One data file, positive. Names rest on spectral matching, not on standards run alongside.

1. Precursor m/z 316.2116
1) 55.0184 56 "C3H3O+"
2) 70.0654 30 "C4H8N+"
3) 86.0965 688 "C5H12N+"
4) 113.0596 64 "C6H9O2+"
5) 116.0707 111 "C5H10NO2+"
6) 132.0654 163 "C5H10NO3+"
7) 144.0654 204 "C6H10NO3+"
8) 146.1174 202 "C7H16NO2+"
9) 202.1071 114 "C9H16NO4+"
10) 228.1587 63 "C12H22NO3+"
11) 252.1960 61 "C15H26NO2+"
12) 254.1747 49 "C14H24NO3+"
13) 270.2063 214 "C15H28NO3+"
14) 286.2012 189 "C15H28NO4+"
15) 316.2118 1000 "C16H30NO5+ precursor"
Call: The ion is C16H30NO5+. Retention time: 184 s.

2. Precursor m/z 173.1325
1) 67.0546 42 "C5H7+"
2) 81.0699 25 "C6H9+"
3) 91.0547 19 "C7H7+"
4) 105.0698 30 "C8H9+"
5) 109.1013 33 "C8H13+"
6) 117.0697 30 "C9H9+"
7) 119.0855 55 "C9H11+"
8) 122.0189 38
9) 131.0855 456
10) 143.0850 30 "C11H11+"
11) 144.0935 34
12) 145.1012 194
13) 150.0141 49
14) 155.0843 21
15) 158.1087 103 "C12H14+•"
16) 173.1323 1000 "C13H17+ precursor"
Call: The ion is C13H17+. Retention time: 185 s.

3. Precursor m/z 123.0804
1) 55.0546 35 "C4H7+"
2) 55.9350 29
3) 56.9653 34
4) 67.0546 214 "C5H7+"
5) 69.0338 80 "C4H5O+"
6) 72.9374 267
7) 79.0180 60 "C5H3O+"
8) 79.0544 96 "C6H7+"
9) 81.0700 335 "C6H9+"
10) 90.9476 208
11) 93.0698 58 "C7H9+"
12) 95.0491 62 "C6H7O+"
13) 95.0855 320 "C7H11+"
14) 100.0239 56
15) 108.9581 68
16) 113.9636 35
17) 118.0349 29
18) 123.0804 1000 "C8H11O+ precursor"
Call: The ion is C8H11O+. Retention time: 185 s.

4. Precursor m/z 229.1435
1) 57.0340 126 "C3H5O+"
2) 59.0496 41 "C3H7O+"
3) 67.0546 664 "C5H7+"
4) 81.0700 76 "C6H9+"
5) 83.0856 64 "C6H11+"
6) 95.0855 59 "C7H11+"
7) 109.1012 1000 "C8H13+"
8) 111.0804 44 "C7H11O+"
9) 119.0855 72 "C9H11+"
10) 137.0960 53 "C9H13O+"
11) 155.1065 99 "C9H15O2+"
12) 173.1172 271 "C9H17O3+"
13) 229.1436 312 "C12H21O4+ precursor"
Call: Ion C12H21O4+, likely [M+H]+ of C12H20O4; structure open. Retention time: 186 s.

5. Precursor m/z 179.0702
1) 55.0183 287 "C3H3O+"
2) 91.0541 147 "C7H7+ benzyl/tropylium"
3) 95.0490 71 "C6H7O+"
4) 105.0698 180 "C8H9+"
5) 119.0491 362 "C8H7O+"
6) 119.0854 50
7) 133.0647 234 "C9H9O+"
8) 133.1011 80
9) 146.0362 53
10) 147.0440 1000 "C9H7O2+ coumaroyl acylium"
11) 161.0596 613 "C10H9O2+"
12) 161.0957 69
13) 179.0702 566 "C10H11O3+ precursor"
Call: Level 2: Coniferyl aldehyde | C10H10O3 | [M+H]+ | COc1cc(C=CC=O)ccc1O. Class: Benzenoids > Phenols. Retention time: 190 s.

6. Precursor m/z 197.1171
1) 67.0546 48 "C5H7+"
2) 71.0130 669 "C3H3O2+"
3) 83.0856 79 "C6H11+"
4) 85.1012 87 "C6H13+"
5) 93.0699 45 "C7H9+"
6) 97.0648 43 "C6H9O+"
7) 107.0855 208 "C8H11+"
8) 109.1012 308 "C8H13+"
9) 111.0804 55 "C7H11O+"
10) 125.0960 165 "C8H13O+"
11) 133.1011 58
12) 135.1168 78
13) 139.0752 47 "C8H11O2+"
14) 155.1066 1000 "C9H15O2+"
15) 161.0960 65 "C11H13O+"
16) 179.1067 175 "C11H15O2+"
17) 197.1170 461 "C11H17O3+ precursor"
Call: The ion is C11H17O3+. Retention time: 191 s.

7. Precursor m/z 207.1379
1) 71.0494 41 "C4H7O+"
2) 81.0701 39 "C6H9+"
3) 93.0698 52 "C7H9+"
4) 95.0491 58 "C6H7O+"
5) 105.0697 68 "C8H9+"
6) 107.0855 169 "C8H11+"
7) 109.0647 60 "C7H9O+"
8) 119.0855 104 "C9H11+"
9) 121.0651 69 "C8H9O+"
10) 123.0801 98 "C8H11O+"
11) 131.0856 54
12) 147.0806 40 "C10H11O+"
13) 147.1165 135
14) 149.0960 365 "C10H13O+"
15) 151.0753 51 "C9H11O2+"
16) 165.1277 79 "C11H17O+"
17) 189.1273 234 "C13H17O+"
18) 207.1378 1000 "C13H19O2+ precursor"
Call: The ion is C13H19O2+. Retention time: 192 s.

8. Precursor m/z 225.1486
1) 71.0494 235 "C4H7O+"
2) 95.0855 68 "C7H11+"
3) 99.0441 369 "C5H7O2+"
4) 99.0805 88 "C6H11O+"
5) 107.0855 79 "C8H11+"
6) 109.0648 90 "C7H9O+"
7) 119.0858 90 "C9H11+"
8) 123.0806 75 "C8H11O+"
9) 125.0963 67 "C8H13O+"
10) 127.0754 74 "C7H11O2+"
11) 137.0961 246 "C9H13O+"
12) 139.1230 61
13) 147.1170 71
14) 149.0959 135 "C10H13O+"
15) 165.1275 75 "C11H17O+"
16) 183.1381 85 "C11H19O2+"
17) 189.1273 151 "C13H17O+"
18) 207.1377 1000 "C13H19O2+"
Call: Ion C13H21O3+, likely [M+H]+ of C13H20O3; structure open. Retention time: 194 s.

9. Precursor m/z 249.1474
1) 95.0492 65 "C6H7O+"
2) 105.0698 79 "C8H9+"
3) 119.0854 131 "C9H11+"
4) 123.0802 86 "C8H11O+"
5) 133.0641 63 "C9H9O+"
6) 135.0804 76 "C9H11O+"
7) 145.1014 94
8) 149.0956 72 "C10H13O+"
9) 165.0905 64 "C10H13O2+"
10) 167.1066 91 "C10H15O2+"
11) 171.1167 77 "C13H15+"
12) 173.0970 71 "C12H13O+"
13) 189.1271 339 "C13H17O+"
14) 191.1066 148 "C12H15O2+"
15) 207.1380 104 "C13H19O2+"
16) 213.1266 125 "C15H17O+"
17) 231.1378 202 "C15H19O2+"
18) 249.1473 1000 "C15H21O3+ precursor"
Call: The ion is C15H21O3+. Retention time: 194 s.

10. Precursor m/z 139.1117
1) 55.0183 38 "C3H3O+"
2) 55.0547 156 "C4H7+"
3) 56.9653 103
4) 57.0339 38 "C3H5O+"
5) 67.0545 136 "C5H7+"
6) 69.0338 50 "C4H5O+"
7) 69.0702 460 "C5H9+"
8) 71.0494 25 "C4H7O+"
9) 79.0544 156 "C6H7+"
10) 81.0700 368 "C6H9+"
11) 83.0492 137 "C5H7O+"
12) 93.0699 402 "C7H9+"
13) 95.0855 406 "C7H11+"
14) 97.0648 156 "C6H9O+"
15) 97.1011 66 "C7H13+"
16) 111.1167 43 "C8H15+"
17) 121.1011 417
18) 139.1117 1000 "C9H15O+ precursor"
Call: The ion is C9H15O+. Retention time: 200 s.

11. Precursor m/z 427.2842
1) 57.0703 129 "C4H9+"
2) 71.0858 170 "C5H11+"
3) 81.0700 1000 "C6H9+"
4) 99.0441 86 "C5H7O2+"
5) 99.0805 248 "C6H11O+"
6) 107.0853 114 "C8H11+"
7) 131.0856 91
8) 137.0598 81 "C8H9O2+"
9) 143.0855 108 "C11H11+"
10) 159.1170 84 "C12H15+"
11) 253.1592 85 "C18H21O+"
12) 281.1535 212 "C19H21O2+"
13) 293.1892 133 "C21H25O+"
14) 299.1639 127 "C19H23O3+"
15) 311.2003 363 "C21H27O2+"
16) 391.2629 178 "C27H35O2+"
17) 409.2740 328 "C27H37O3+"
18) 427.2841 252 "C27H39O4+ precursor"
Call: The ion is C27H39O4+. Class: Steroids and steroid derivatives. Retention time: 201 s.

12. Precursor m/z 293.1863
1) 86.0965 208 "C5H12N+"
2) 120.0807 1000 "C8H10N+"
3) 146.1174 291 "C7H16NO2+"
Call: Ion C16H25N2O3+, likely [M+H]+ of C16H24N2O3; structure open. Class: Carboxylic acids and derivatives. Retention time: 205 s.
Structure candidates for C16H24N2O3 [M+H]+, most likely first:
- COC(=O)C(CC(C)C)NC(=O)C(N)Cc1ccccc1 46%
- COC(=O)C(Cc1ccccc1)NC(=O)C(N)CC(C)C 7%
- CCC(C)C(NC(=O)C(N)Cc1ccccc1)C(=O)OC (in silico) 3%
- other 44%

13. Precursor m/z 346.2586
1) 95.0855 107 "C7H11+"
2) 130.1226 1000 "C7H16NO+"
3) 154.1225 81 "C9H16NO+"
4) 292.2274 42 "C18H30NO2+"
5) 293.2109 49 "C18H29O3+"
6) 310.2370 51 "C18H32NO3+"
7) 328.2480 194 "C18H34NO4+"
Call: Ion C18H36NO5+, likely [M+H]+ of C18H35NO5; structure open. Class: Fatty Acyls. Retention time: 208 s.

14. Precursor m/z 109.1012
1) 55.0547 76 "C4H7+"
2) 67.0546 1000 "C5H7+"
3) 69.0702 40 "C5H9+"
4) 79.0544 76 "C6H7+"
5) 81.0700 324 "C6H9+"
6) 109.1011 923 "C8H13+ precursor"
Call: The ion is C8H13+. Retention time: 211 s.

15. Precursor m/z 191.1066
1) 79.0544 57 "C6H7+"
2) 81.0701 52 "C6H9+"
3) 91.0542 63 "C7H7+"
4) 93.0699 90 "C7H9+"
5) 105.0699 166 "C8H9+"
6) 107.0854 70 "C8H11+"
7) 109.0647 521 "C7H9O+"
8) 117.0698 69 "C9H9+"
9) 119.0855 122 "C9H11+"
10) 121.1012 93
11) 131.0854 160
12) 135.1167 105
13) 145.1011 701
14) 147.1166 101
15) 149.0962 55 "C10H13O+"
16) 163.1116 454 "C11H15O+"
17) 173.0960 267 "C12H13O+"
18) 191.1064 1000 "C12H15O2+ precursor"
Call: The ion is C12H15O2+. Retention time: 212 s.

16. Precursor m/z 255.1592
1) 57.0339 73 "C3H5O+"
2) 67.0545 71 "C5H7+"
3) 71.0494 1000 "C4H7O+"
4) 79.0544 73 "C6H7+"
5) 81.0702 58 "C6H9+"
6) 85.0285 624 "C4H5O2+"
7) 93.0697 124 "C7H9+"
8) 95.0855 139 "C7H11+"
9) 97.0646 44 "C6H9O+"
10) 107.0854 64 "C8H11+"
11) 109.1013 43 "C8H13+"
12) 121.1012 57
13) 135.1166 212
14) 139.1118 70 "C9H15O+"
15) 145.1017 46
16) 153.1273 285 "C10H17O+"
17) 181.1222 122 "C11H17O2+"
18) 255.1573 161 "C14H23O4+ precursor"
Call: The ion is C14H23O4+. Retention time: 217 s.

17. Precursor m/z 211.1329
1) 55.0547 202 "C4H7+"
2) 67.0546 197 "C5H7+"
3) 79.0544 224 "C6H7+"
4) 81.0337 1000 "C5H5O+"
5) 81.0700 253 "C6H9+"
6) 83.0492 385 "C5H7O+"
7) 83.0856 427 "C6H11+"
8) 91.0542 238 "C7H7+"
9) 95.0491 403 "C6H7O+"
10) 105.0699 224 "C8H9+"
11) 111.0804 145 "C7H11O+"
12) 119.0855 209 "C9H11+"
13) 131.0856 158
14) 147.1166 204
15) 157.1010 229 "C12H13+"
16) 175.1116 239 "C12H15O+"
17) 193.1222 518 "C12H17O2+"
18) 211.1321 219 "C12H19O3+ precursor"
Call: The ion is C12H19O3+. Retention time: 218 s.

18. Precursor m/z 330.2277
1) 69.0702 52 "C5H9+"
2) 86.0965 79 "C5H12N+"
3) 144.0658 43 "C6H10NO3+"
4) 158.0808 88 "C7H12NO3+"
5) 166.1226 50 "C10H16NO+"
6) 184.1333 106 "C10H18NO2+"
7) 252.1958 336 "C15H26NO2+"
8) 266.2117 53 "C16H28NO2+"
9) 270.2062 441 "C15H28NO3+"
10) 284.2218 1000 "C16H30NO3+"
11) 312.1822 54
12) 330.2275 327 "C17H32NO5+ precursor"
Call: Ion C17H32NO5+, likely [M+H]+ of C17H31NO5; structure open. Retention time: 219 s.

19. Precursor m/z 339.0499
1) 285.0392 1000 "C15H9O6+"
2) 303.0497 373
3) 339.0494 217 "C18H11O7+ precursor"
Call: The ion is C18H11O7+. Retention time: 224 s.

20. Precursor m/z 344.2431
1) 60.0448 1000 "C2H6NO+"
2) 71.0858 331 "C5H11+"
3) 86.0964 604 "C5H12N+"
4) 95.0858 342 "C7H11+"
5) 97.1011 316 "C7H13+"
6) 99.0805 709 "C6H11O+"
7) 109.1013 348 "C8H13+"
8) 116.1071 373 "C6H14NO+"
9) 125.0962 396 "C8H13O+"
10) 140.1069 445 "C8H14NO+"
11) 142.1227 327 "C8H16NO+"
12) 158.1176 902 "C8H16NO2+"
13) 194.1172 299
14) 196.1328 303 "C11H18NO2+"
15) 212.1281 390 "C11H18NO3+"
16) 230.1383 800 "C11H20NO4+"
17) 291.1961 377 "C18H27O3+"
18) 344.2428 771 "C18H34NO5+ precursor"
Call: Tentative composition C18H34NO5+. Retention time: 224 s.

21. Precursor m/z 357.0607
1) 285.0392 1000 "C15H9O6+"
2) 303.0497 344 "C15H11O7+"
3) 325.1050 55
4) 339.0496 306 "C18H11O7+"
Call: The ion is C18H13O8+. Retention time: 224 s.

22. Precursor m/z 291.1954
1) 93.0699 261 "C7H9+"
2) 95.0855 378 "C7H11+"
3) 107.0857 296 "C8H11+"
4) 109.1011 362 "C8H13+"
5) 111.0804 344 "C7H11O+"
6) 119.0856 224 "C9H11+"
7) 123.0800 223 "C8H11O+"
8) 135.0806 217 "C9H11O+"
9) 145.1016 248
10) 149.0961 236 "C10H13O+"
11) 151.0755 515 "C9H11O2+"
12) 189.1274 233 "C13H17O+"
13) 191.1428 242 "C13H19O+"
14) 207.1381 423 "C13H19O2+"
15) 233.1537 715 "C15H21O2+"
16) 245.1905 272 "C17H25O+"
17) 273.1844 464 "C18H25O2+"
18) 291.1953 1000 "C18H27O3+ precursor"
Call: The ion is C18H27O3+. Possibly an in-source product of scan 20. Retention time: 226 s.

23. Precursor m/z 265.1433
1) 81.0701 101 "C6H9+"
2) 121.0649 77 "C8H9O+"
3) 121.1012 105
4) 131.0859 72
5) 139.0393 190 "C7H7O3+"
6) 145.1012 80
7) 149.0961 82 "C10H13O+"
8) 159.1166 85 "C12H15+"
9) 163.0748 78 "C10H11O2+"
10) 167.0703 97 "C9H11O3+"
11) 181.0856 70 "C10H13O3+"
12) 187.1120 81 "C13H15O+"
13) 191.0703 83 "C11H11O3+"
14) 205.1223 105 "C13H17O2+"
15) 209.0806 146 "C11H13O4+"
16) 223.1324 257 "C13H19O3+"
17) 247.1328 114 "C15H19O3+"
18) 265.1426 1000 "C15H21O4+ precursor"
Call: The ion is C15H21O4+. Retention time: 226 s.

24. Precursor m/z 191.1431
1) 67.0546 109 "C5H7+"
2) 71.0495 187 "C4H7O+"
3) 85.0649 112 "C5H9O+"
4) 93.0700 73 "C7H9+"
5) 97.0649 83 "C6H9O+"
6) 105.0699 137 "C8H9+"
7) 107.0856 483 "C8H11+"
8) 109.1013 487 "C8H13+"
9) 119.0856 80 "C9H11+"
10) 121.1012 321
11) 131.0855 291
12) 133.1012 256
13) 135.0804 125 "C9H11O+"
14) 145.1012 112
15) 147.1169 198
16) 149.1325 156 "C11H17+"
17) 173.1326 401 "C13H17+"
18) 191.1431 1000 "C13H19O+ precursor"
Call: The ion is C13H19O+. Possibly an in-source product of scan 22. Retention time: 227 s.

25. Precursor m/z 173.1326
1) 67.0546 37 "C5H7+"
2) 91.0541 23 "C7H7+"
3) 105.0698 33 "C8H9+"
4) 109.1012 29 "C8H13+"
5) 117.0696 21 "C9H9+"
6) 119.0854 52 "C9H11+"
7) 129.0701 22 "C10H9+"
8) 131.0855 421
9) 143.0856 20 "C11H11+"
10) 144.0933 27
11) 145.1012 160
12) 150.0136 21
13) 158.1090 122 "C12H14+•"
14) 173.1325 1000 "C13H17+ precursor"
Call: The ion is C13H17+. Retention time: 227 s.

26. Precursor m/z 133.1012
1) 55.0547 30 "C4H7+"
2) 79.0545 39 "C6H7+"
3) 91.0543 330 "C7H7+"
4) 105.0699 723 "C8H9+"
5) 131.0854 69
6) 133.1012 1000
Call: The ion is C10H13+. Retention time: 228 s.

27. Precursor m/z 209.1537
1) 57.0704 64 "C4H9+"
2) 79.0543 49 "C6H7+"
3) 81.0701 96 "C6H9+"
4) 93.0699 56 "C7H9+"
5) 95.0856 70 "C7H11+"
6) 107.0856 80 "C8H11+"
7) 109.0648 1000 "C7H9O+"
8) 109.1012 52 "C8H13+"
9) 121.1013 54
10) 123.0804 151 "C8H11O+"
11) 131.0854 53
12) 135.0804 212 "C9H11O+"
13) 151.1115 52 "C10H15O+"
14) 153.0912 62 "C9H13O2+"
15) 163.1121 55 "C11H15O+"
16) 173.1323 65 "C13H17+"
17) 191.1430 251 "C13H19O+"
18) 209.1528 223 "C13H21O2+ precursor"
Call: The ion is C13H21O2+. Retention time: 230 s.

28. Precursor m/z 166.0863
1) 81.0574 27
2) 82.0653 378 "C5H8N+"
3) 110.0964 195 "C7H12N+"
4) 115.9638 19
5) 120.0809 57 "C8H10N+"
6) 124.0870 29
7) 138.0909 34 "C8H12NO+"
8) 142.9673 21
9) 148.0754 20 "C9H10NO+"
10) 150.0546 21 "C8H8NO2+"
11) 166.0861 1000 "C9H12NO2+ precursor"
Call: The ion is C9H12NO2+. Retention time: 230 s.

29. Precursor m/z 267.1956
1) 57.0704 301 "C4H9+"
2) 67.0546 321 "C5H7+"
3) 81.0700 591 "C6H9+"
4) 83.0493 391 "C5H7O+"
5) 83.0856 233 "C6H11+"
6) 95.0855 674 "C7H11+"
7) 97.0648 332 "C6H9O+"
8) 109.1012 301 "C8H13+"
9) 111.0441 681 "C6H7O2+"
10) 133.1012 347
11) 147.1167 271
12) 169.1587 383 "C11H21O+"
13) 203.1796 302 "C15H23+"
14) 207.1742 263 "C14H23O+"
15) 221.1900 525 "C15H25O+"
16) 239.2004 330 "C15H27O2+"
17) 249.1850 831 "C16H25O2+"
18) 267.1952 1000 "C16H27O3+ precursor"
Call: The ion is C16H27O3+. Retention time: 231 s.

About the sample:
Source given for the study: environmental samples
Mass spectrometer: Q Exactive
Preparation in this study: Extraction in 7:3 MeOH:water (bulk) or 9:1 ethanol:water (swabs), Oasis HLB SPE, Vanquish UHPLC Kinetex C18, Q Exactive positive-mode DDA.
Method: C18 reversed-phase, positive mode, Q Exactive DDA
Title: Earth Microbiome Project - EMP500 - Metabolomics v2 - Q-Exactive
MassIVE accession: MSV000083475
